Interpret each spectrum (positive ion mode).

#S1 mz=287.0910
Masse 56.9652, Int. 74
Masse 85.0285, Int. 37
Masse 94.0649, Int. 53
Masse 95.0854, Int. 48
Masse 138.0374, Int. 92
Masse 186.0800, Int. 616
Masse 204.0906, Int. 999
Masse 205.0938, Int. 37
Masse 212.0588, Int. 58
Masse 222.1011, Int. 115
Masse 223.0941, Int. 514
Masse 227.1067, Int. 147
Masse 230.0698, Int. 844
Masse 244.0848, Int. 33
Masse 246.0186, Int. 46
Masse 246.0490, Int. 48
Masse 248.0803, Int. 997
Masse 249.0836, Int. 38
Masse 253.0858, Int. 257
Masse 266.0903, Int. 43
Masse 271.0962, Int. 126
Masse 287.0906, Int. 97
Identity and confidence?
Not annotated. It comes off at 2.6 min.

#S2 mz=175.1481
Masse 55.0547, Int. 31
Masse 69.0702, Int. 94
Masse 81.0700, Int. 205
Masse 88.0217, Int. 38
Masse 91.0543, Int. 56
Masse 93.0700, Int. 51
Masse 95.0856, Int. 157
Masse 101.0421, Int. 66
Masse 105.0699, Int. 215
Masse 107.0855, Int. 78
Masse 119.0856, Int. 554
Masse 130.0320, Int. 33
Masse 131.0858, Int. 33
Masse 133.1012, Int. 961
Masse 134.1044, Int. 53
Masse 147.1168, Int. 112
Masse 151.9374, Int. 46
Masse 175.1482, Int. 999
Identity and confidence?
The ion is C13H19+. Estimated probability 1.00. It comes off at 2.9 min.
Structure candidates for C13H20O [M+H-H2O]+, most likely first: 2,5,5-trimethyl-1,3,6,7-tetrahydronaphthalen-2-ol, CC1(O)CC=C2C(=CCCC2(C)C)C1: 12%; CC1=CC2=CC(O)CC(C)(C)C2CC1 (in silico): 3%; something else: 85%
Fragment ions: 175.1482 precursor; 147.1168 C11H15+ (C2H4 lost); 133.1012 C10H13+ (C3H6 lost); 119.0856 C9H11+ (C4H8 lost); 107.0855 C8H11+ (C5H8 lost); 105.0699 C8H9+ (C5H10 lost); 95.0856 C7H11+ (C6H8 lost); 93.0700 C7H9+ (C6H10 lost); 91.0543 C7H7+ (C6H12 lost); 81.0700 C6H9+ (C7H10 lost); 69.0702 C5H9+ (C8H10 lost)

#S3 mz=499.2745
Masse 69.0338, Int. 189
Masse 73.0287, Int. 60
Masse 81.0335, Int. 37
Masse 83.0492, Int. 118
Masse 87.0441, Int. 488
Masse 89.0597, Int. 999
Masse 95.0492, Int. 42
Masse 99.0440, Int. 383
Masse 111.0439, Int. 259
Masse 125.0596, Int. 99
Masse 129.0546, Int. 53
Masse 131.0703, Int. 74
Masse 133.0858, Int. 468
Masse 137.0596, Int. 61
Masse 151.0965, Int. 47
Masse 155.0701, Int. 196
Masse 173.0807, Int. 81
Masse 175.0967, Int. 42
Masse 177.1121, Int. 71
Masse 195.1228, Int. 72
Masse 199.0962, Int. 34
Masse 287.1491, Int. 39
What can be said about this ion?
C22H43O12+; most likely C22H42O12 as [M+H]+. No structure assigned. Estimated probability 0.94. It comes off at 2.7 min.
Structure candidates for C22H42O12 [M+H]+, most likely first: OCCOCCOCCOCCOC1COC2C(OCCOCCOCCOCCO)COC12: 43%; O=C(CCCCC(=O)OCCOCCOCCOCCO)OCCOCCOCCOCCO: 11%; something else: 46%
Fragment ions: 195.1228 C8H19O5+; 177.1121 C8H17O4+; 175.0967 C8H15O4+; 173.0807 C8H13O4+; 155.0701 C8H11O3+; 151.0965 C6H15O4+; 137.0596 C8H9O2+; 133.0858 C6H13O3+; 131.0703 C6H11O3+; 129.0546 C6H9O3+; 125.0596 C7H9O2+; 111.0439 C6H7O2+; 99.0440 C5H7O2+; 95.0492 C6H7O+; 89.0597 C4H9O2+; 87.0441 C4H7O2+; 83.0492 C5H7O+; 73.0287 C3H5O2+; 69.0338 C4H5O+

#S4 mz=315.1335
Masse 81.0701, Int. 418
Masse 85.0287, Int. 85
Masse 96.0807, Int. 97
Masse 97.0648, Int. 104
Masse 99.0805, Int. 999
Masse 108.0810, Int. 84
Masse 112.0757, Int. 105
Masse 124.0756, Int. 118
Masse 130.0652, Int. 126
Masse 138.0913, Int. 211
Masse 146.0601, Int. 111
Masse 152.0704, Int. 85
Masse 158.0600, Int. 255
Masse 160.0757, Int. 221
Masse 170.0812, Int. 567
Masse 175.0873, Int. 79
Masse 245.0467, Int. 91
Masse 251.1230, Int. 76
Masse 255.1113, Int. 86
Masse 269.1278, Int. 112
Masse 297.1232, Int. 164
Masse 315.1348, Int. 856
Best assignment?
C17H19N2O4+; most likely C17H18N2O4 as [M+H]+. No structure assigned. Estimated probability 0.81. It comes off at 2.8 min.
Fragment ions: 315.1348 precursor; 297.1232 C17H17N2O3+ (H2O lost); 269.1278 C16H17N2O2+ (CH2O2 lost); 175.0873 C10H11N2O+ (C7H8O3 lost); 170.0812 C8H12NO3+ (C9H7NO lost); 160.0757 C10H10NO+ (C7H9NO3 lost); 158.0600 C10H8NO+ (C7H11NO3 lost); 152.0704 C8H10NO2+ (C9H9NO2 lost); 146.0601 C9H8NO+ (C8H11NO3 lost); 138.0913 C8H12NO+ (C9H7NO3 lost); 130.0652 C9H8N+ (C8H11NO4 lost); 124.0756 C7H10NO+ (C10H9NO3 lost); 112.0757 C6H10NO+; 108.0810 C7H10N+; 99.0805 C6H11O+; 97.0648 C6H9O+; 96.0807 C6H10N+; 85.0287 C4H5O2+; 81.0701 C6H9+

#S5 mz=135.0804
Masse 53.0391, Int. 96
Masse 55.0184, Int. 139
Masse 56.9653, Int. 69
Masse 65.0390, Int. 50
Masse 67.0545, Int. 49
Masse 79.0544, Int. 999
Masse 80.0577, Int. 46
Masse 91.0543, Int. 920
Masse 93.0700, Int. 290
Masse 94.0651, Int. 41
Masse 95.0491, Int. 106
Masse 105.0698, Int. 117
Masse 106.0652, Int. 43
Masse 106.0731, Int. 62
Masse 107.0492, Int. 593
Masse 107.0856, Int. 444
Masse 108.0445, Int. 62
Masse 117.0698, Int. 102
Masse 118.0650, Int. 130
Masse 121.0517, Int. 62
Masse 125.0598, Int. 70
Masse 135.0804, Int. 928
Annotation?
The ion is C9H11O+. Estimated probability 1.00. It comes off at 2.5 min.
Fragment ions: 135.0804 precursor; 117.0698 C9H9+ (H2O lost); 107.0856 C8H11+ (CO lost); 107.0492 C7H7O+ (C2H4 lost); 105.0698 C8H9+ (CH2O lost); 95.0491 C6H7O+ (C3H4 lost); 93.0700 C7H9+ (C2H2O lost); 91.0543 C7H7+ (C2H4O lost); 79.0544 C6H7+ (C3H4O lost); 67.0545 C5H7+ (C4H4O lost); 65.0390 C5H5+ (C4H6O lost); 55.0184 C3H3O+ (C6H8 lost); 53.0391 C4H5+ (C5H6O lost)

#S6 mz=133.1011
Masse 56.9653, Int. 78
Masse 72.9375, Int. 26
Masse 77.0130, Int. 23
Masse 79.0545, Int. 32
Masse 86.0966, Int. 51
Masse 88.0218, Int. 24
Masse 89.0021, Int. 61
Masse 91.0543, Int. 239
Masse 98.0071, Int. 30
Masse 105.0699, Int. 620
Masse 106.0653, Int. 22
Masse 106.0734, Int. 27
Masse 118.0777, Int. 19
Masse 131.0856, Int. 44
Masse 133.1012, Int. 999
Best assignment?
The ion is C10H13+. Estimated probability 1.00. It comes off at 2.9 min.
Fragment ions: 133.1012 precursor; 105.0699 C8H9+ (C2H4 lost); 91.0543 C7H7+ (C3H6 lost); 79.0545 C6H7+ (C4H6 lost)

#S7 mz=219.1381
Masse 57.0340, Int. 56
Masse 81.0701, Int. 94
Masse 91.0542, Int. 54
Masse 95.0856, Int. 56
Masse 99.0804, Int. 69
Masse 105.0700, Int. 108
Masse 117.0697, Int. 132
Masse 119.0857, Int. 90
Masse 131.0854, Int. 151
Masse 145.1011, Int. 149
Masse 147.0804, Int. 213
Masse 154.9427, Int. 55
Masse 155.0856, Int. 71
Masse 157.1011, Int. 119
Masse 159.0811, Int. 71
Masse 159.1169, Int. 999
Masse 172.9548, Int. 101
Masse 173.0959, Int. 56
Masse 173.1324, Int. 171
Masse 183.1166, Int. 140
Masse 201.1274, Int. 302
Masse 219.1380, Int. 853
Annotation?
The ion is C14H19O2+. Estimated probability 1.00. It comes off at 2.5 min.
Fragment ions: 219.1380 precursor; 201.1274 C14H17O+ (H2O lost); 183.1166 C14H15+ (2 H2O lost); 173.1324 C13H17+ (CH2O2 lost); 173.0959 C12H13O+ (C2H6O lost); 159.1169 C12H15+ (C2H4O2 lost); 159.0811 C11H11O+ (C3H8O lost); 157.1011 C12H13+ (C2H6O2 lost); 155.0856 C12H11+ (C2H8O2 lost); 147.0804 C10H11O+ (C4H8O lost); 145.1011 C11H13+ (C3H6O2 lost); 131.0854 C10H11+ (C4H8O2 lost); 119.0857 C9H11+ (C5H8O2 lost); 117.0697 C9H9+ (C5H10O2 lost); 105.0700 C8H9+ (C6H10O2 lost); 99.0804 C6H11O+ (C8H8O lost); 95.0856 C7H11+ (C7H8O2 lost); 91.0542 C7H7+ (C7H12O2 lost); 81.0701 C6H9+ (C8H10O2 lost); 57.0340 C3H5O+ (C11H14O lost)

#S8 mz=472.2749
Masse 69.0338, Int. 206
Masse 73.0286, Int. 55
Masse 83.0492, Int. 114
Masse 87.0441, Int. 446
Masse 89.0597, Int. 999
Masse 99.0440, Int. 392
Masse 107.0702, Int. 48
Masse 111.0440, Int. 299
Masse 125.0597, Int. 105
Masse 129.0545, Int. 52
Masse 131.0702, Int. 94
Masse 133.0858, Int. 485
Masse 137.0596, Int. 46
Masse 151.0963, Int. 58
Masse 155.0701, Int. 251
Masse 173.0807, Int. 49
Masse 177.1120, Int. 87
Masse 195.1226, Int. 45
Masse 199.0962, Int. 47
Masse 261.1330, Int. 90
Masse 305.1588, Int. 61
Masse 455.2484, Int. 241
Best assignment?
C20H42NO11+; most likely C20H38O11 as [M+NH4]+. No structure assigned. Estimated probability 0.97. It comes off at 2.6 min.
Structure candidates for C20H38O11 [M+NH4]+, most likely first: OCCOCCOCCOCCOC1COC2C(OCCOCCOCCO)COC12 (in silico): 12%; OCCOCCOCCOCCOC=COC=COCCOCCOCCOCCO (in silico): 3%; something else: 85%
Fragment ions: 455.2484 C20H39O11+ (NH3 lost); 199.0962 C10H15O4+; 195.1226 C8H19O5+; 177.1120 C8H17O4+; 173.0807 C8H13O4+; 155.0701 C8H11O3+; 151.0963 C6H15O4+; 137.0596 C8H9O2+; 133.0858 C6H13O3+; 131.0702 C6H11O3+; 129.0545 C6H9O3+; 125.0597 C7H9O2+; 111.0440 C6H7O2+; 107.0702 C4H11O3+; 99.0440 C5H7O2+; 89.0597 C4H9O2+; 87.0441 C4H7O2+; 83.0492 C5H7O+; 73.0286 C3H5O2+; 69.0338 C4H5O+

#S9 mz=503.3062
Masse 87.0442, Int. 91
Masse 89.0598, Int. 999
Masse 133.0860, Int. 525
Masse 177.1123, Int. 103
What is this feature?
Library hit: undecaethylene glycol; C22H46O12; [M+H]+; OCCOCCOCCOCCOCCOCCOCCOCCOCCOCCOCCO. (Organooxygen compounds). It comes off at 2.9 min.
Fragment ions: 177.1123 C8H17O4+ from *CCOCCOCCOCCO; 133.0860 C6H13O3+ from *CCOCCOCCO; 89.0598 C4H9O2+ from *CCOCCO; 87.0442 C4H7O2+

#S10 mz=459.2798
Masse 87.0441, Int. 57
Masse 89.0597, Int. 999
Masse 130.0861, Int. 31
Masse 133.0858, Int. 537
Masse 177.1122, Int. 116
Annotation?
[M+H]+ of C20H42O11: decaethylene glycol, OCCOCCOCCOCCOCCOCCOCCOCCOCCOCCO. Likely class: Organooxygen compounds. Estimated probability 0.92. It comes off at 2.8 min.
Structure candidates for C20H42O11 [M+H]+, most likely first: decaethylene glycol, OCCOCCOCCOCCOCCOCCOCCOCCOCCOCCO: 92%; something else: 8%
Fragment ions: 177.1122 C8H17O4+ from *CCOCCOCCOCCO; 133.0858 C6H13O3+ from *CCOCCOCCO; 89.0597 C4H9O2+ from *CCOCCO; 87.0441 C4H7O2+

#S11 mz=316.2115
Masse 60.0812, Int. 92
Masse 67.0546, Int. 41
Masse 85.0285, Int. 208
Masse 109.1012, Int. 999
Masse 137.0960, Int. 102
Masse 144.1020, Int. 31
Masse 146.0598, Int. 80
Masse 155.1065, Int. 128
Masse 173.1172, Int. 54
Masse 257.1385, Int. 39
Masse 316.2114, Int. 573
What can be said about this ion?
The ion is C16H30NO5+. Likely class: Fatty Acyls. Estimated probability 1.00. It comes off at 2.6 min.
Fragment ions: 316.2114 precursor; 173.1172 C9H17O3+ (C7H13NO2 lost); 155.1065 C9H15O2+ (C7H15NO3 lost); 146.0598 C9H8NO+ (C7H22O4 lost); 137.0960 C9H13O+ (C7H17NO4 lost); 109.1012 C8H13+; 85.0285 C4H5O2+; 67.0546 C5H7+; 60.0812 C3H10N+

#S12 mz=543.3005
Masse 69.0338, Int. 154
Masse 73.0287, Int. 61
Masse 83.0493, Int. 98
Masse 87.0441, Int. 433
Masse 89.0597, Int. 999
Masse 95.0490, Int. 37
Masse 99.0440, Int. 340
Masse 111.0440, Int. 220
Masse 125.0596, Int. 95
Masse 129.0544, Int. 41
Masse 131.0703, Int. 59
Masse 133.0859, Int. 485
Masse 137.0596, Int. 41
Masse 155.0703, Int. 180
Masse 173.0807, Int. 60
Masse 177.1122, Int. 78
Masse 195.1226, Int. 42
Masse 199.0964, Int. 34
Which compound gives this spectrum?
The ion is C24H47O13+. Estimated probability 0.97. It comes off at 2.8 min.
Fragment ions: 195.1226 C8H19O5+; 177.1122 C8H17O4+; 173.0807 C8H13O4+; 155.0703 C8H11O3+; 137.0596 C8H9O2+; 133.0859 C6H13O3+; 131.0703 C6H11O3+; 129.0544 C6H9O3+; 125.0596 C7H9O2+; 111.0440 C6H7O2+; 99.0440 C5H7O2+; 89.0597 C4H9O2+; 87.0441 C4H7O2+; 83.0493 C5H7O+; 73.0287 C3H5O2+; 69.0338 C4H5O+

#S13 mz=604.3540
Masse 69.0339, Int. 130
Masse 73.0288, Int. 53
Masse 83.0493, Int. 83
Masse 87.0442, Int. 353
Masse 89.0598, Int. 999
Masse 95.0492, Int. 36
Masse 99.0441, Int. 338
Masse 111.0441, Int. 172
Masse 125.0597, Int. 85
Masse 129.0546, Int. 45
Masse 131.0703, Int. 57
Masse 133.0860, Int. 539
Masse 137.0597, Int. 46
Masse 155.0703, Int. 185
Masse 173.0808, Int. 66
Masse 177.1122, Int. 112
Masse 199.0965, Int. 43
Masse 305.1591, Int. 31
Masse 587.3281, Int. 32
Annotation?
C26H54NO14+; most likely C26H50O14 as [M+NH4]+. No structure assigned. Estimated probability 0.97. It comes off at 2.9 min.
Fragment ions: 199.0965 C10H15O4+; 177.1122 C8H17O4+; 173.0808 C8H13O4+; 155.0703 C8H11O3+; 137.0597 C8H9O2+; 133.0860 C6H13O3+; 131.0703 C6H11O3+; 129.0546 C6H9O3+; 125.0597 C7H9O2+; 111.0441 C6H7O2+; 99.0441 C5H7O2+; 89.0598 C4H9O2+; 87.0442 C4H7O2+; 83.0493 C5H7O+; 73.0288 C3H5O2+; 69.0339 C4H5O+

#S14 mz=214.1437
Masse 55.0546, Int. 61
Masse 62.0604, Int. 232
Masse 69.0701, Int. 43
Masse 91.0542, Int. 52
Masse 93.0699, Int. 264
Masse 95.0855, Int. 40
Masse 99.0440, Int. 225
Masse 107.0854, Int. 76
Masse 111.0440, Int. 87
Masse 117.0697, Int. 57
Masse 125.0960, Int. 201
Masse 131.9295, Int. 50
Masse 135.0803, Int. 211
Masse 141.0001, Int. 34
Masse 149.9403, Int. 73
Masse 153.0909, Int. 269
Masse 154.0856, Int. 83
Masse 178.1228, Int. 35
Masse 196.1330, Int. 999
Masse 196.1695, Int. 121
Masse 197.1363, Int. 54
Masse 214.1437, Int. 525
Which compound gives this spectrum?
The ion is C11H20NO3+. Estimated probability 0.99. It comes off at 2.8 min.
Fragment ions: 214.1437 precursor; 196.1330 C11H18NO2+ (H2O lost); 154.0856 C8H12NO2+ (C3H8O lost); 153.0909 C9H13O2+ (C2H7NO lost); 135.0803 C9H11O+ (C2H9NO2 lost); 125.0960 C8H13O+ (C3H7NO2 lost); 117.0697 C9H9+ (C2H11NO3 lost); 111.0440 C6H7O2+ (C5H13NO lost); 107.0854 C8H11+ (C3H9NO3 lost); 99.0440 C5H7O2+ (C6H13NO lost); 95.0855 C7H11+ (C4H9NO3 lost); 93.0699 C7H9+ (C4H11NO3 lost); 91.0542 C7H7+ (C4H13NO3 lost); 69.0701 C5H9+ (C6H11NO3 lost); 62.0604 C2H8NO+ (C9H12O2 lost); 55.0546 C4H7+ (C7H13NO3 lost)

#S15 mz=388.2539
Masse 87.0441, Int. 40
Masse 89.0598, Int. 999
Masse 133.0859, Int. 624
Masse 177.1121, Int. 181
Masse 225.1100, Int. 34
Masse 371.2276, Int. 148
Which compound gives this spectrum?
[M+NH4]+ of C16H34O9: Octaethylene glycol, OCCOCCOCCOCCOCCOCCOCCOCCO. Estimated probability 0.90. It comes off at 2.5 min.
Structure candidates for C16H34O9 [M+NH4]+, most likely first: Octaethylene glycol, OCCOCCOCCOCCOCCOCCOCCOCCO: 90%; something else: 10%
Fragment ions: 371.2276 C16H35O9+ (NH3 lost); 177.1121 C8H17O4+ from *CCOCCOCCOCCO; 133.0859 C6H13O3+ from *CCOCCOCCO; 89.0598 C4H9O2+ from *CCOCCO; 87.0441 C4H7O2+

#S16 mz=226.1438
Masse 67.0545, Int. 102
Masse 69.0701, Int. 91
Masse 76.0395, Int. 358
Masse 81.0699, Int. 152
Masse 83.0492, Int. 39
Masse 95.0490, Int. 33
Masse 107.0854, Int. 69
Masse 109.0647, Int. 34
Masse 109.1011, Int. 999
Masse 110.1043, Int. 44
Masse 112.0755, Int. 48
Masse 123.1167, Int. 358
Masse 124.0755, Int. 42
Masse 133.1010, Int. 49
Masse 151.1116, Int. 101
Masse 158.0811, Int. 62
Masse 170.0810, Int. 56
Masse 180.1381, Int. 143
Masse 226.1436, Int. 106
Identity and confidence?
Level 3: related to *N=CC(=O)O with * = one 8:1 acyl chain, with +C2H4 (+28.0313 Da). That gives C12H19NO3 ([M+H]+). Treat the relationship as a lead only. It comes off at 2.5 min.
Fragment ions: 226.1436 precursor; 180.1381 C11H18NO+ (CH2O2 lost); 151.1116 C10H15O+ (C2H5NO2 lost); 133.1010 C10H13+ (C2H7NO3 lost); 123.1167 C9H15+ (C3H5NO3 lost); 109.1011 C8H13+ (C4H7NO3 lost); 109.0647 C7H9O+ (C5H11NO2 lost); 107.0854 C8H11+ (C4H9NO3 lost); 95.0490 C6H7O+ (C6H13NO2 lost); 83.0492 C5H7O+ (C7H13NO2 lost); 81.0699 C6H9+ (C6H11NO3 lost); 76.0395 C2H6NO2+ (C10H14O lost); 67.0545 C5H7+ (C7H13NO3 lost)

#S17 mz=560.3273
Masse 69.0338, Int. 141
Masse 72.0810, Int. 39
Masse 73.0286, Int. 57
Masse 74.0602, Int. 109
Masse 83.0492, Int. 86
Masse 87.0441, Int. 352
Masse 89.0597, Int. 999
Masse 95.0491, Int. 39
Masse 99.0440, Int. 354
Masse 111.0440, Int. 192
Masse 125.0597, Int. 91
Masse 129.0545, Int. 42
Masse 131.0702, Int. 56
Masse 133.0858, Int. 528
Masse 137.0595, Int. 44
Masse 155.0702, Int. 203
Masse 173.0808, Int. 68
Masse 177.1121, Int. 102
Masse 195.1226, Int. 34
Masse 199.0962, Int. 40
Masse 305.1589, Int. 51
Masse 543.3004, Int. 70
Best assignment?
C24H50NO13+; most likely C24H46O13 as [M+NH4]+. No structure assigned. Estimated probability 0.98. It comes off at 2.8 min.
Fragment ions: 543.3004 C24H47O13+ (NH3 lost); 305.1589 C14H25O7+; 177.1121 C8H17O4+; 173.0808 C8H13O4+; 155.0702 C8H11O3+; 137.0595 C8H9O2+; 133.0858 C6H13O3+; 131.0702 C6H11O3+; 129.0545 C6H9O3+; 125.0597 C7H9O2+; 111.0440 C6H7O2+; 99.0440 C5H7O2+; 89.0597 C4H9O2+; 87.0441 C4H7O2+; 83.0492 C5H7O+; 73.0286 C3H5O2+; 69.0338 C4H5O+

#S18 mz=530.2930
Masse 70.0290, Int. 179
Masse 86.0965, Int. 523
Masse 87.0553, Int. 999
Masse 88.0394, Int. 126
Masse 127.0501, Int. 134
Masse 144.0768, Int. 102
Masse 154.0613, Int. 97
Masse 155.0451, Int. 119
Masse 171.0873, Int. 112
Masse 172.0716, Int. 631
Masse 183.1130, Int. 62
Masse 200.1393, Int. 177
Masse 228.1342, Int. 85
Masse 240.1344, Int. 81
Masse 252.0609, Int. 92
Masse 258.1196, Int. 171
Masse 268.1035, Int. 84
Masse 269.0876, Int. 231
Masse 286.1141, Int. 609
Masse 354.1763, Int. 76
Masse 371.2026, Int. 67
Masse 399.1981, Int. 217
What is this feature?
C22H40N7O8+; most likely C22H39N7O8 as [M+H]+. No structure assigned. Likely class: Polypeptides. Estimated probability 1.00. It comes off at 2.7 min.
Fragment ions: 399.1981 C16H27N6O6+ (C6H13NO2 lost); 371.2026 C15H27N6O5+ (C7H13NO3 lost); 354.1763 C15H24N5O5+ (C7H16N2O3 lost); 286.1141 C10H16N5O5+; 269.0876 C10H13N4O5+; 258.1196 C9H16N5O4+; 252.0609 C10H10N3O5+; 240.1344 C11H18N3O3+; 228.1342 C10H18N3O3+; 200.1393 C9H18N3O2+; 183.1130 C9H15N2O2+; 172.0716 C6H10N3O3+; 171.0873 C6H11N4O2+; 155.0451 C6H7N2O3+; 154.0613 C6H8N3O2+; 144.0768 C5H10N3O2+; 127.0501 C5H7N2O2+; 88.0394 C3H6NO2+; 87.0553 C3H7N2O+; 86.0965 C5H12N+; 70.0290 C3H4NO+

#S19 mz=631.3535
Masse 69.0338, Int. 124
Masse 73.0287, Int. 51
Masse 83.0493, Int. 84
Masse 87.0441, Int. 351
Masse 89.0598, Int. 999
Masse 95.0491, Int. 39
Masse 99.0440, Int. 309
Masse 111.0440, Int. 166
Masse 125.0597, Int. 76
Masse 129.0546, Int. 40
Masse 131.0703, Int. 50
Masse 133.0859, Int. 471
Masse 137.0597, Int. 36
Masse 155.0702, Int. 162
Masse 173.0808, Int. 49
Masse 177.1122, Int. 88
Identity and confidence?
The ion is C28H55O15+. Estimated probability 0.93. It comes off at 3.0 min.
Fragment ions: 177.1122 C8H17O4+; 173.0808 C8H13O4+; 155.0702 C8H11O3+; 133.0859 C6H13O3+; 131.0703 C6H11O3+; 125.0597 C7H9O2+; 111.0440 C6H7O2+; 99.0440 C5H7O2+; 89.0598 C4H9O2+; 87.0441 C4H7O2+; 83.0493 C5H7O+; 73.0287 C3H5O2+; 69.0338 C4H5O+

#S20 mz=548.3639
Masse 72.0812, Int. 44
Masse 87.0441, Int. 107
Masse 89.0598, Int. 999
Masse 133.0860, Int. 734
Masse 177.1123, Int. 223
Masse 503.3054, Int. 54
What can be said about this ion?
C24H54NO12+; most likely C24H50O12 as [M+NH4]+. No structure assigned. Estimated probability 0.94. It comes off at 2.9 min.
Structure candidates for C24H50O12 [M+NH4]+, most likely first: CCOCCOCCOCCOCCOCCOCCOCCOCCOCCOCCOCCO (in silico): 13%; something else: 87%
Fragment ions: 503.3054 C22H47O12+ (C2H7N lost); 177.1123 C8H17O4+; 133.0860 C6H13O3+; 89.0598 C4H9O2+; 87.0441 C4H7O2+

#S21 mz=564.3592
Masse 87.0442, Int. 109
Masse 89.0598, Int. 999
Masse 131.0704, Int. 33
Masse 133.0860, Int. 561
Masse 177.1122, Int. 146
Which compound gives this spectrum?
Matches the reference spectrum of dodecaethylene glycol. Formula C24H50O13, ion [M+NH4]+, structure OCCOCCOCCOCCOCCOCCOCCOCCOCCOCCOCCOCCO. (Organooxygen compounds). It comes off at 2.9 min.
Fragment ions: 177.1122 C8H17O4+ from *CCOCCOCCOCCO; 133.0860 C6H13O3+ from *CCOCCOCCO; 131.0704 C6H11O3+; 89.0598 C4H9O2+ from *CCOCCO; 87.0442 C4H7O2+

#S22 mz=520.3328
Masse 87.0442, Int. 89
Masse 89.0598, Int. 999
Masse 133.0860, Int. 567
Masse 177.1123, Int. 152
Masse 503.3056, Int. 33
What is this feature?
[M+NH4]+, C22H46O12, OCCOCCOCCOCCOCCOCCOCCOCCOCCOCCOCCO, undecaethylene glycol [level 2]. Belongs to Organic oxygen compounds / Organooxygen compounds. It comes off at 2.9 min.
Fragment ions: 503.3056 C22H47O12+ (NH3 lost); 177.1123 C8H17O4+ from *CCOCCOCCOCCO; 133.0860 C6H13O3+ from *CCOCCOCCO; 89.0598 C4H9O2+ from *CCOCCO; 87.0442 C4H7O2+

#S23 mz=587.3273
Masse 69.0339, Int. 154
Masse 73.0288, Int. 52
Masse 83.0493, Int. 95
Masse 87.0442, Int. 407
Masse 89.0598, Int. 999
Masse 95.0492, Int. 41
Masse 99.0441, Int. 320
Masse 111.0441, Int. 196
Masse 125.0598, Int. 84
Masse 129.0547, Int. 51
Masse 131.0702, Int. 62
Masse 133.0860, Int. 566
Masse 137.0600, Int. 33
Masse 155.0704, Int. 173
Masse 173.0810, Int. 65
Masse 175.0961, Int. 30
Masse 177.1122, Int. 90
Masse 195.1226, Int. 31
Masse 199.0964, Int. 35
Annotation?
The ion is C26H51O14+. Estimated probability 0.97. It comes off at 2.9 min.
Fragment ions: 177.1122 C8H17O4+; 173.0810 C8H13O4+; 155.0704 C8H11O3+; 133.0860 C6H13O3+; 131.0702 C6H11O3+; 129.0547 C6H9O3+; 125.0598 C7H9O2+; 111.0441 C6H7O2+; 99.0441 C5H7O2+; 95.0492 C6H7O+; 89.0598 C4H9O2+; 87.0442 C4H7O2+; 83.0493 C5H7O+; 73.0288 C3H5O2+; 69.0339 C4H5O+

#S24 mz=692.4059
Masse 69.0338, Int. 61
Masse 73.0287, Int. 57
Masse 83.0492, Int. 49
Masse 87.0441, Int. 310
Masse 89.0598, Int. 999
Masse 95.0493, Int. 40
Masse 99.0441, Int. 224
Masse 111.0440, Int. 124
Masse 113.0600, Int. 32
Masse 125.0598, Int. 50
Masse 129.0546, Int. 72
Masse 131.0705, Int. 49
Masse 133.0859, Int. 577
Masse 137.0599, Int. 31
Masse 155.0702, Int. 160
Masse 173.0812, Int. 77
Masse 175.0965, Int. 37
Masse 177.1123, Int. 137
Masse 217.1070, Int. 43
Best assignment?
C30H62NO16+; most likely C30H58O16 as [M+NH4]+. No structure assigned. Estimated probability 0.97. It comes off at 3.0 min.
Fragment ions: 217.1070 C10H17O5+; 177.1123 C8H17O4+; 173.0812 C8H13O4+; 155.0702 C8H11O3+; 133.0859 C6H13O3+; 131.0705 C6H11O3+; 129.0546 C6H9O3+; 125.0598 C7H9O2+; 111.0440 C6H7O2+; 99.0441 C5H7O2+; 89.0598 C4H9O2+; 87.0441 C4H7O2+; 83.0492 C5H7O+; 73.0287 C3H5O2+; 69.0338 C4H5O+

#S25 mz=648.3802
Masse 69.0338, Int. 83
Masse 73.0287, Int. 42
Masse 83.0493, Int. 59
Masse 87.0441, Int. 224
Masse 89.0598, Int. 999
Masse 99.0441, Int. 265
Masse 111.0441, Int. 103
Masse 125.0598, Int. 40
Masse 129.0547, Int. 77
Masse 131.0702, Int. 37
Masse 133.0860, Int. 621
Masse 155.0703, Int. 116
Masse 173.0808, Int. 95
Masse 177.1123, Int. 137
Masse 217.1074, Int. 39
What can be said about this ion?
C28H58NO15+; most likely C28H54O15 as [M+NH4]+. No structure assigned. Estimated probability 0.96. It comes off at 2.9 min.
Structure candidates for C28H54O15 [M+NH4]+, most likely first: OCCOCCOCCOCCOCCOCCOC1COC2C(OCCOCCOCCOCCOCCO)COC12 (in silico): 14%; something else: 86%
Fragment ions: 177.1123 C8H17O4+; 173.0808 C8H13O4+; 155.0703 C8H11O3+; 133.0860 C6H13O3+; 129.0547 C6H9O3+; 111.0441 C6H7O2+; 99.0441 C5H7O2+; 89.0598 C4H9O2+; 87.0441 C4H7O2+; 83.0493 C5H7O+; 73.0287 C3H5O2+; 69.0338 C4H5O+

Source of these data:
Sample origin: Mus musculus
Mass spectrometer: Q Exactive
Study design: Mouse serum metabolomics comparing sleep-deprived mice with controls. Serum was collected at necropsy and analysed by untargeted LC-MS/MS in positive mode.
Health: healthy
Method: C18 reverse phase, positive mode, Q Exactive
Material: serum
Strain: C57BL/6N
Treatment: control (no sleep deprivation)
Extract: methanol-water (4:1)
Data set: ONR Primary - plasma
Tags: sleep, GNPS, plasma, metabolomics
Repository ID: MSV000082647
